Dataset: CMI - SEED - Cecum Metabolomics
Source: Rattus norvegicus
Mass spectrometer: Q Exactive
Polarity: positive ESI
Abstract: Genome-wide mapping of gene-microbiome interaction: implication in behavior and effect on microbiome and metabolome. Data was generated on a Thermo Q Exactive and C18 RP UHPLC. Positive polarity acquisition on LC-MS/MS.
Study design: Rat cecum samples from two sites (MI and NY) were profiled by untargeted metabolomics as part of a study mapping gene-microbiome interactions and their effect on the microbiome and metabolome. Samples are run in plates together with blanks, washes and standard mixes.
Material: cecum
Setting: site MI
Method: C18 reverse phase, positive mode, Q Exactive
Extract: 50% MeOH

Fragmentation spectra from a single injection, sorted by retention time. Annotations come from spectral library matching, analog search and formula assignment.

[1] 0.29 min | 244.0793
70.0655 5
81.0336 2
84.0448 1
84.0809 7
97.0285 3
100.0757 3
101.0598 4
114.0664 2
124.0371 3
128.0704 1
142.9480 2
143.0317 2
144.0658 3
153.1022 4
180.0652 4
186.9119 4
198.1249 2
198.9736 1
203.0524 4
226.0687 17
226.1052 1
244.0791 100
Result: C8H15NNaO6+; most likely C8H15NO6 as [M+Na]+. No structure assigned.
Ranked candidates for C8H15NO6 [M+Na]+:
N-acetylglucosamine, CC(=O)NC1C(O)OC(CO)C(O)C1O, p=30%
N-Acetyl-D-Mannosamine, CC(=O)NC(C=O)C(O)C(O)C(O)CO, p=12%
not listed, p=58%
Fragment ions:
m/z 70.0655 C4H8N+
m/z 81.0336 C5H5O+
m/z 84.0448 C4H6NO+
m/z 84.0809 C5H10N+
m/z 97.0285 C5H5O2+
m/z 100.0757 C5H10NO+
m/z 101.0598 C5H9O2+
m/z 124.0371 C4H7NNaO2+
m/z 128.0704 C6H10NO2+
m/z 143.0317 C4H8NaO4+
m/z 144.0658 C6H10NO3+
m/z 203.0524 C6H12NaO6+ loss of C2H3N
m/z 226.0687 C8H13NNaO5+ loss of H2O
m/z 244.0791 C8H15NNaO6+ (precursor)

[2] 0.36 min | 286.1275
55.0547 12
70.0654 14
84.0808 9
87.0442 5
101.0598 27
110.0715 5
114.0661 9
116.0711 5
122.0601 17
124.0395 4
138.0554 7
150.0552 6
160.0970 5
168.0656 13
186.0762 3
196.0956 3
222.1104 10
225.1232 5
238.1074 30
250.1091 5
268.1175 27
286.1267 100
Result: Level 4: C13H19NO6 | [M+H]+.
Fragment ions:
m/z 55.0547 C4H7+
m/z 70.0654 C4H8N+
m/z 84.0808 C5H10N+
m/z 87.0442 C4H7O2+
m/z 101.0598 C5H9O2+
m/z 116.0711 C5H10NO2+
m/z 122.0601 C7H8NO+
m/z 124.0395 C6H6NO2+
m/z 138.0554 C7H8NO2+
m/z 150.0552 C8H8NO2+
m/z 160.0970 C7H14NO3+
m/z 168.0656 C8H10NO3+
m/z 186.0762 C8H12NO4+
m/z 238.1074 C12H16NO4+ loss of CH4O2
m/z 268.1175 C13H18NO5+ loss of H2O
m/z 286.1267 C13H20NO6+ (precursor)

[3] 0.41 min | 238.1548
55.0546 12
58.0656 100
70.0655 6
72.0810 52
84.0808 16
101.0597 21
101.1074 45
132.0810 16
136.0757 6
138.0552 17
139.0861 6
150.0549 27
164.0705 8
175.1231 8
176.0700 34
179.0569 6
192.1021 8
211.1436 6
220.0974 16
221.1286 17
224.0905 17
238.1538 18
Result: The ion is C12H20N3O2+.
Fragment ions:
m/z 55.0546 C4H7+
m/z 58.0656 C3H8N+
m/z 70.0655 C4H8N+
m/z 72.0810 C4H10N+
m/z 84.0808 C5H10N+
m/z 101.0597 C5H9O2+
m/z 101.1074 C5H13N2+
m/z 132.0810 C9H10N+
m/z 136.0757 C8H10NO+
m/z 138.0552 C7H8NO2+
m/z 139.0861 C7H11N2O+ loss of C5H9NO
m/z 150.0549 C8H8NO2+ loss of C4H12N2
m/z 164.0705 C9H10NO2+ loss of C3H10N2
m/z 175.1231 C11H15N2+ loss of CH5NO2
m/z 192.1021 C11H14NO2+ loss of CH6N2
m/z 211.1436 C11H19N2O2+ loss of HCN
m/z 221.1286 C12H17N2O2+ loss of NH3
m/z 238.1538 C12H20N3O2+ (precursor)

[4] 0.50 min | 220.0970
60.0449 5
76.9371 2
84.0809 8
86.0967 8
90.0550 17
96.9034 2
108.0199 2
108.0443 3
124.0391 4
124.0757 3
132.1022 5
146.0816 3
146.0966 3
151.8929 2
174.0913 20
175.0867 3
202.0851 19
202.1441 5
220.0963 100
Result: The ion is C12H14NO3+.
Fragment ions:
m/z 60.0449 C2H6NO+
m/z 84.0809 C5H10N+
m/z 90.0550 C3H8NO2+
m/z 108.0199 C6H4O2+•
m/z 108.0443 C6H6NO+
m/z 124.0391 C6H6NO2+ loss of C6H8O
m/z 124.0757 C7H10NO+ loss of C5H4O2
m/z 146.0966 C10H12N+ loss of C2H2O3
m/z 174.0913 C11H12NO+ loss of CH2O2
m/z 220.0963 C12H14NO3+ (precursor)

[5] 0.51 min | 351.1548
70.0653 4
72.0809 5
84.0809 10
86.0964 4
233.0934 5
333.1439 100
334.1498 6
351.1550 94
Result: Ion formula probably C17H23N2O6+. This ion alone may not settle the call.
Fragment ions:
m/z 72.0809 C4H10N+
m/z 84.0809 C5H10N+
m/z 86.0964 C5H12N+
m/z 333.1439 C17H21N2O5+ loss of H2O
m/z 351.1550 C17H23N2O6+ (precursor)

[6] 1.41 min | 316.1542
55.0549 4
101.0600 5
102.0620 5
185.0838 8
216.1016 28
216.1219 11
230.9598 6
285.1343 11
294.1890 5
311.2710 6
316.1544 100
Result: The ion is C18H22NO4+.
Fragment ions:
m/z 55.0549 C4H7+
m/z 101.0600 C5H9O2+
m/z 185.0838 C12H11NO+•
m/z 216.1016 C13H14NO2+
m/z 316.1544 C18H22NO4+ (precursor)

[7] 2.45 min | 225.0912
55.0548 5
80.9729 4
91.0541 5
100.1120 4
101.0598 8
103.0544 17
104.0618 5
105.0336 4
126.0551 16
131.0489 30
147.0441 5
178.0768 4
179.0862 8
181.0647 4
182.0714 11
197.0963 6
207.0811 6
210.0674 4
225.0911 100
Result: The ion is C15H13O2+.
Fragment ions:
m/z 55.0548 C4H7+
m/z 91.0541 C7H7+
m/z 103.0544 C8H7+
m/z 104.0618 C8H8+•
m/z 105.0336 C7H5O+
m/z 131.0489 C9H7O+ loss of C6H6O
m/z 147.0441 C9H7O2+ loss of C6H6
m/z 178.0768 C14H10+•
m/z 179.0862 C14H11+ loss of CH2O2
m/z 181.0647 C13H9O+ loss of C2H4O
m/z 197.0963 C14H13O+ loss of CO
m/z 207.0811 C15H11O+ loss of H2O
m/z 210.0674 C14H10O2+•
m/z 225.0911 C15H13O2+ (precursor)

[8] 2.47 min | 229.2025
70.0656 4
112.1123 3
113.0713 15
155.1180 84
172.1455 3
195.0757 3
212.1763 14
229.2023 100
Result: C11H25N4O+; most likely C11H24N4O as [M+H]+. No structure assigned.
Ranked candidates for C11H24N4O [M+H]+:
NCCCNCCCCN1CCCNC1=O (in silico), p=15%
N-(3-aminopropyl)-N'-(3-isocyanatopropyl)butane-1,4-diamine, NCCCNCCCCNCCCN=C=O, p=3%
not listed, p=82%
Fragment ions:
m/z 70.0656 C4H8N+
m/z 112.1123 C7H14N+
m/z 113.0713 C5H9N2O+
m/z 155.1180 C8H15N2O+ loss of C3H10N2
m/z 212.1763 C11H22N3O+ loss of NH3
m/z 229.2023 C11H25N4O+ (precursor)

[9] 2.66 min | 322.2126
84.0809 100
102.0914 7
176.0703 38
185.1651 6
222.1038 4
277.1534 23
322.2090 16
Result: Ion C17H28N3O3+; neutral C17H27N3O3, RDBE 6; structure open.
Fragment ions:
m/z 84.0809 C5H10N+
m/z 102.0914 C5H12NO+
m/z 176.0703 C10H10NO2+
m/z 185.1651 C10H21N2O+
m/z 277.1534 C15H21N2O3+ loss of C2H7N
m/z 322.2090 C17H28N3O3+ (precursor)

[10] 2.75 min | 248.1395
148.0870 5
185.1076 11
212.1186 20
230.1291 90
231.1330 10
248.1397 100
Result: C13H18N3O2+; most likely C13H17N3O2 as [M+H]+. No structure assigned.
Ranked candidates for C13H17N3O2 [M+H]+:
OC12ONC(c3ccccn3)C1N1CCC2CC1, p=6%
5-[(3-cyano-4,6-dimethyl-2-pyridinyl)amino]pentanoic acid, Cc1cc(C)c(C#N)c(NCCCCC(=O)O)n1, p=4%
not listed, p=90%
Fragment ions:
m/z 148.0870 C8H10N3+
m/z 185.1076 C12H13N2+ loss of CH5NO2
m/z 212.1186 C13H14N3+ loss of 2 H2O
m/z 230.1291 C13H16N3O+ loss of H2O
m/z 248.1397 C13H18N3O2+ (precursor)

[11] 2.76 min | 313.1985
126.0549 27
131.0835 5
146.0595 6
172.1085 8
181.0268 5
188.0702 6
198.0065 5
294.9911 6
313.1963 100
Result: Not annotated.

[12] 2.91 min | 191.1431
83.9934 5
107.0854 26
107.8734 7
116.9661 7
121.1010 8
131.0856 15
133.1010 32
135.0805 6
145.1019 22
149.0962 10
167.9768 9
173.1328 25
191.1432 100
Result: The ion is C13H19O+.
Fragment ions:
m/z 107.0854 C8H11+ loss of C5H8O
m/z 121.1010 C9H13+ loss of C4H6O
m/z 131.0856 C10H11+ loss of C3H8O
m/z 133.1010 C10H13+ loss of C3H6O
m/z 135.0805 C9H11O+ loss of C4H8
m/z 145.1019 C11H13+ loss of C2H6O
m/z 149.0962 C10H13O+ loss of C3H6
m/z 173.1328 C13H17+ loss of H2O
m/z 191.1432 C13H19O+ (precursor)

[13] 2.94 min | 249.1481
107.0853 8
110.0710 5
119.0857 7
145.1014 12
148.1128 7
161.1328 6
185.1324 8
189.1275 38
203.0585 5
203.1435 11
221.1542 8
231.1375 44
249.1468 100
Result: C15H20O3, [M+H]+: Terrecyclic Acid or an isomer (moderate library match). C=C1C(=O)CC2C3CCC(C(=O)O)C12CC3(C)C.
Fragment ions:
m/z 107.0853 C8H11+
m/z 119.0857 C9H11+
m/z 145.1014 C11H13+
m/z 161.1328 C12H17+ loss of C3H4O3
m/z 185.1324 C14H17+ loss of CH2O2 + H2O
m/z 189.1275 C13H17O+ loss of C2H4O2
m/z 203.1435 C14H19O+ loss of CH2O2
m/z 221.1542 C14H21O2+ loss of CO
m/z 231.1375 C15H19O2+ loss of H2O
m/z 249.1468 C15H21O3+ (precursor)

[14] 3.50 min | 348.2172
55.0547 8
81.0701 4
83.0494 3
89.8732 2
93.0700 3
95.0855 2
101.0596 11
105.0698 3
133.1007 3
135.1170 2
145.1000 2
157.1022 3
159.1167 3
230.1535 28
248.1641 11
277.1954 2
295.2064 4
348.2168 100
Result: The ion is C20H30NO4+.
Fragment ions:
m/z 55.0547 C4H7+
m/z 81.0701 C6H9+
m/z 83.0494 C5H7O+
m/z 93.0700 C7H9+
m/z 95.0855 C7H11+
m/z 101.0596 C5H9O2+
m/z 105.0698 C8H9+
m/z 133.1007 C10H13+
m/z 135.1170 C10H15+
m/z 159.1167 C12H15+
m/z 230.1535 C15H20NO+
m/z 248.1641 C15H22NO2+
m/z 348.2168 C20H30NO4+ (precursor)

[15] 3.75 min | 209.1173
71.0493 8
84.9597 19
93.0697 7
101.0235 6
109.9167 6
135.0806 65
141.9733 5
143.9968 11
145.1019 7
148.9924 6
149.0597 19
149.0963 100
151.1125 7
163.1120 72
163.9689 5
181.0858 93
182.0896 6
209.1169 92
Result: The ion is C12H17O3+.
Fragment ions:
m/z 71.0493 C4H7O+
m/z 93.0697 C7H9+
m/z 101.0235 C4H5O3+
m/z 135.0806 C9H11O+ loss of C3H6O2
m/z 145.1019 C11H13+ loss of CH2O2 + H2O
m/z 149.0597 C9H9O2+ loss of C3H8O
m/z 149.0963 C10H13O+ loss of C2H4O2
m/z 151.1125 C10H15O+ loss of C2H2O2
m/z 163.1120 C11H15O+ loss of CH2O2
m/z 181.0858 C10H13O3+ loss of C2H4
m/z 209.1169 C12H17O3+ (precursor)

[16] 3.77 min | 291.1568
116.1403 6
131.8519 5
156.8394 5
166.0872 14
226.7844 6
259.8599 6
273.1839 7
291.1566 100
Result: No annotation.

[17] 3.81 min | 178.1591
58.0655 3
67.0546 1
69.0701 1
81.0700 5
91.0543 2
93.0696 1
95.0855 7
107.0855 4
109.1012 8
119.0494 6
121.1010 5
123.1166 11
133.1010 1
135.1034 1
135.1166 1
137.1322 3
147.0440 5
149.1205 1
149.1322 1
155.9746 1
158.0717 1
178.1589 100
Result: The ion is C12H20N+.
Fragment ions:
m/z 58.0655 C3H8N+
m/z 67.0546 C5H7+
m/z 69.0701 C5H9+
m/z 81.0700 C6H9+ loss of C6H11N
m/z 91.0543 C7H7+ loss of C5H13N
m/z 93.0696 C7H9+ loss of C5H11N
m/z 95.0855 C7H11+ loss of C5H9N
m/z 107.0855 C8H11+ loss of C4H9N
m/z 109.1012 C8H13+ loss of C4H7N
m/z 121.1010 C9H13+ loss of C3H7N
m/z 123.1166 C9H15+ loss of C3H5N
m/z 133.1010 C10H13+ loss of C2H7N
m/z 135.1166 C10H15+ loss of C2H5N
m/z 137.1322 C10H17+ loss of C2H3N
m/z 149.1322 C11H17+ loss of CH3N
m/z 178.1589 C12H20N+ (precursor)

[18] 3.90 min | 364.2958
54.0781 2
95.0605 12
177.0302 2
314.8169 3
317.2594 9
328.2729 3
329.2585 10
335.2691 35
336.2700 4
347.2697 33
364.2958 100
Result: The ion is C21H38N3O2+.
Fragment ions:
m/z 95.0605 C5H7N2+
m/z 317.2594 C20H33N2O+ loss of CH5NO
m/z 329.2585 C21H33N2O+ loss of H2O + NH3
m/z 335.2691 C20H35N2O2+ loss of CH3N
m/z 347.2697 C21H35N2O2+ loss of NH3
m/z 364.2958 C21H38N3O2+ (precursor)

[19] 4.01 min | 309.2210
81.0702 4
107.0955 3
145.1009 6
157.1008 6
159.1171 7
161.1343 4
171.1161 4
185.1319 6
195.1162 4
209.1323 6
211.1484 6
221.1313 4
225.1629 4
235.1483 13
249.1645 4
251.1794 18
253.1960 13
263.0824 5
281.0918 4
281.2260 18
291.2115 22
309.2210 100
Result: The ion is C22H29O+.
Fragment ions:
m/z 81.0702 C6H9+
m/z 145.1009 C11H13+
m/z 157.1008 C12H13+
m/z 159.1171 C12H15+
m/z 171.1161 C13H15+
m/z 185.1319 C14H17+
m/z 195.1162 C15H15+
m/z 209.1323 C16H17+
m/z 211.1484 C16H19+ loss of C6H10O
m/z 225.1629 C17H21+ loss of C5H8O
m/z 235.1483 C18H19+ loss of C4H10O
m/z 249.1645 C19H21+ loss of C3H8O
m/z 251.1794 C19H23+ loss of C3H6O
m/z 253.1960 C19H25+ loss of C3H4O
m/z 281.2260 C21H29+ loss of CO
m/z 291.2115 C22H27+ loss of H2O
m/z 309.2210 C22H29O+ (precursor)

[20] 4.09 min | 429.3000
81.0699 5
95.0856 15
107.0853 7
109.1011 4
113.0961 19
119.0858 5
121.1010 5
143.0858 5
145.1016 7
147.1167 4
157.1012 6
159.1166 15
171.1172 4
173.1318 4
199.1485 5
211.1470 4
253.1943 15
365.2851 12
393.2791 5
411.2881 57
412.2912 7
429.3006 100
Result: The ion is C27H41O4+.
Fragment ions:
m/z 81.0699 C6H9+
m/z 95.0856 C7H11+
m/z 107.0853 C8H11+
m/z 109.1011 C8H13+
m/z 113.0961 C7H13O+
m/z 119.0858 C9H11+
m/z 121.1010 C9H13+
m/z 143.0858 C11H11+
m/z 145.1016 C11H13+
m/z 147.1167 C11H15+
m/z 157.1012 C12H13+
m/z 159.1166 C12H15+
m/z 171.1172 C13H15+
m/z 173.1318 C13H17+
m/z 199.1485 C15H19+
m/z 253.1943 C19H25+
m/z 365.2851 C26H37O+ loss of CH2O2 + H2O
m/z 393.2791 C27H37O2+ loss of 2 H2O
m/z 411.2881 C27H39O3+ loss of H2O
m/z 429.3006 C27H41O4+ (precursor)

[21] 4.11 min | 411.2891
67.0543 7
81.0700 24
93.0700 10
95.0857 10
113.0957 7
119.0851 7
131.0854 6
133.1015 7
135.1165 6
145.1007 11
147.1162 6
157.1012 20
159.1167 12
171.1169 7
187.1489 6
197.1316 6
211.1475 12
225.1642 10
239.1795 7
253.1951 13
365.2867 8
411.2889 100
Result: The ion is C27H39O3+. Co-elutes with 20, which gives this ion as a fragment: possibly formed in the source.
Fragment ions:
m/z 67.0543 C5H7+
m/z 81.0700 C6H9+
m/z 93.0700 C7H9+
m/z 95.0857 C7H11+
m/z 113.0957 C7H13O+
m/z 119.0851 C9H11+
m/z 131.0854 C10H11+
m/z 133.1015 C10H13+
m/z 135.1165 C10H15+
m/z 145.1007 C11H13+
m/z 147.1162 C11H15+
m/z 157.1012 C12H13+
m/z 159.1167 C12H15+
m/z 171.1169 C13H15+
m/z 187.1489 C14H19+
m/z 197.1316 C15H17+
m/z 211.1475 C16H19+
m/z 225.1642 C17H21+
m/z 239.1795 C18H23+
m/z 253.1951 C19H25+
m/z 411.2889 C27H39O3+ (precursor)

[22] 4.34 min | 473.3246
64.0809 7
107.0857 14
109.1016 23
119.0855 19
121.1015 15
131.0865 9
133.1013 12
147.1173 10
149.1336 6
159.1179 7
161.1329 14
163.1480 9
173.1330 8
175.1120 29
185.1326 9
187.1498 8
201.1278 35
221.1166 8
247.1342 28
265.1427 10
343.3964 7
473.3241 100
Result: The ion is C29H45O5+. Likely class: Prenol lipids.
Fragment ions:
m/z 107.0857 C8H11+
m/z 109.1016 C8H13+
m/z 119.0855 C9H11+
m/z 121.1015 C9H13+
m/z 133.1013 C10H13+
m/z 147.1173 C11H15+
m/z 161.1329 C12H17+
m/z 163.1480 C12H19+
m/z 173.1330 C13H17+
m/z 175.1120 C12H15O+
m/z 185.1326 C14H17+
m/z 201.1278 C14H17O+
m/z 221.1166 C13H17O3+
m/z 265.1427 C15H21O4+
m/z 473.3241 C29H45O5+ (precursor)

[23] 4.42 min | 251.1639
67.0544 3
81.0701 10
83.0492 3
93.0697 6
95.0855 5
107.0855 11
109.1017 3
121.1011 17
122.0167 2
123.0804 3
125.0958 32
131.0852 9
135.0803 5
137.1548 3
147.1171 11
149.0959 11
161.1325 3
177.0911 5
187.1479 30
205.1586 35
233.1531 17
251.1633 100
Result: C15H23O3+; most likely C15H22O3 as [M+H]+. No structure assigned.
Fragment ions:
m/z 67.0544 C5H7+
m/z 81.0701 C6H9+
m/z 83.0492 C5H7O+
m/z 93.0697 C7H9+
m/z 95.0855 C7H11+
m/z 107.0855 C8H11+
m/z 109.1017 C8H13+
m/z 121.1011 C9H13+
m/z 123.0804 C8H11O+
m/z 125.0958 C8H13O+
m/z 131.0852 C10H11+
m/z 135.0803 C9H11O+
m/z 147.1171 C11H15+
m/z 149.0959 C10H13O+
m/z 161.1325 C12H17+ loss of C3H6O3
m/z 177.0911 C11H13O2+ loss of C4H10O
m/z 187.1479 C14H19+ loss of CH2O2 + H2O
m/z 205.1586 C14H21O+ loss of CH2O2
m/z 233.1531 C15H21O2+ loss of H2O
m/z 251.1633 C15H23O3+ (precursor)

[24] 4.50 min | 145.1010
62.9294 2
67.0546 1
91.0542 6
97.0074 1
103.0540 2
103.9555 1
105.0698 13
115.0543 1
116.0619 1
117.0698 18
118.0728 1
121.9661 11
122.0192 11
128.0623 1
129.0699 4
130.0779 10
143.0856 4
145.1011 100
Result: The ion is C11H13+.
Fragment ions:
m/z 67.0546 C5H7+ loss of C6H6
m/z 91.0542 C7H7+ loss of C4H6
m/z 103.0540 C8H7+ loss of C3H6
m/z 105.0698 C8H9+ loss of C3H4
m/z 115.0543 C9H7+ loss of C2H6
m/z 117.0698 C9H9+ loss of C2H4
m/z 129.0699 C10H9+ loss of CH4
m/z 130.0779 C10H10+•
m/z 145.1011 C11H13+ (precursor)

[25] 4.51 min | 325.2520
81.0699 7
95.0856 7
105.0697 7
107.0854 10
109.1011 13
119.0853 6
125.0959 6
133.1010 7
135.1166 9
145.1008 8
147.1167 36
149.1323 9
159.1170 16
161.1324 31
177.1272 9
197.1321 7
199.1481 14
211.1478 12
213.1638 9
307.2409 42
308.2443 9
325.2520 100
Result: The ion is C23H33O+.
Ranked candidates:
CC12CCC(O)CC1=CCC1C2CCC2(C)C1CC1CCCC(=O)C12 as [M+H-H2O]+, p=6%
CC12CCC(O)CC1CCC1C2CCC23CC4CC4C(=O)C2CCC13 as [M+H-H2O]+, p=5%
CC12CCC3C(C(=O)CC4CC(O)CCC43C)C1CCC2CCCC=O as [M+H-2H2O]+, p=3%
not listed, p=86%
Fragment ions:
m/z 81.0699 C6H9+
m/z 95.0856 C7H11+
m/z 105.0697 C8H9+
m/z 107.0854 C8H11+
m/z 109.1011 C8H13+
m/z 119.0853 C9H11+
m/z 125.0959 C8H13O+
m/z 133.1010 C10H13+
m/z 135.1166 C10H15+
m/z 145.1008 C11H13+
m/z 147.1167 C11H15+
m/z 149.1323 C11H17+
m/z 159.1170 C12H15+
m/z 161.1324 C12H17+
m/z 177.1272 C12H17O+
m/z 197.1321 C15H17+
m/z 199.1481 C15H19+
m/z 211.1478 C16H19+
m/z 213.1638 C16H21+
m/z 307.2409 C23H31+ loss of H2O
m/z 325.2520 C23H33O+ (precursor)
